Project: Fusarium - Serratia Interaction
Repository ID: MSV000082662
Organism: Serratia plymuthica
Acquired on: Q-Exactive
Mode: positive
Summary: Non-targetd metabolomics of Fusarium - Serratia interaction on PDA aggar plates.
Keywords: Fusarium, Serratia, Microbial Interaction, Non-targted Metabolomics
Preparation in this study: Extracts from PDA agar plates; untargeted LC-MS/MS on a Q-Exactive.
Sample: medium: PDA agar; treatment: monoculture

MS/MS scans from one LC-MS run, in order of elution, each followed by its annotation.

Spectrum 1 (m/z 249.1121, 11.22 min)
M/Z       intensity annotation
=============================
84.9600   33
85.0650   291       C5H9O+
91.0542   800       C7H7+
95.0491   164       C6H7O+
95.8992   22
105.0699  54        C8H9+
113.0597  1000      C6H9O2+
131.0703  121       C6H11O3+
143.9964  48
156.0791  33
231.0328  49
235.1046  27
249.1137  81        C14H17O4+ (precursor)
Call: Composition C14H17O4+; not identified further. Confidence 1.00.

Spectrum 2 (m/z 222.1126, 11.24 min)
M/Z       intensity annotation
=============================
82.0653   446       C5H8N+
94.0652   178       C6H8N+
95.0492   73        C6H7O+
110.0600  407       C6H8NO+
113.0601  131       C6H9O2+
119.0494  91        C8H7O+
120.0804  24
134.0964  183       C9H12N+ (C3H4O3 lost)
138.0549  1000      C7H8NO2+ (C5H8O lost)
148.1120  415       C10H14N+ (C2H2O3 lost)
157.9742  31
162.0917  183       C10H12NO+ (C2H4O2 lost)
163.0756  29
176.1074  29
178.1224  83        C11H16NO+ (CO2 lost)
194.1175  851       C11H16NO2+ (CO lost)
204.1031  30
222.1117  250       C12H16NO3+ (precursor)
Call: Likely formula C12H15NO3 ([M+H]+, ion C12H16NO3+). Confidence 0.79.
Candidates for C12H15NO3 [M+H]+, with the chance of each: CCC(C)C1C(=O)OCc2ccc(C=O)n21 (24%); Cc1ccc(C=O)n1C1C(=O)OC(C)C1C (in silico) (3%); none of these (73%)

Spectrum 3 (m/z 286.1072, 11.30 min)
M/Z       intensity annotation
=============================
97.0285   506       C5H5O2+
130.0650  202       C9H8N+
144.0807  26
167.0734  26
180.0806  100       C13H10N+
182.0964  657       C13H12N+
189.0784  318       C11H11NO2+•
196.1123  31
208.0753  98        C14H10NO+ (C2H6O3 lost)
224.1070  102       C15H14NO+ (CH2O3 lost)
226.0863  1000      C14H12NO2+ (C2H4O2 lost)
240.1014  71        C15H14NO2+ (CH2O2 lost)
268.0961  90        C16H14NO3+ (H2O lost)
286.1065  218       C16H16NO4+ (precursor)
Call: Likely formula C16H15NO4 ([M+H]+, ion C16H16NO4+). Confidence 0.91.
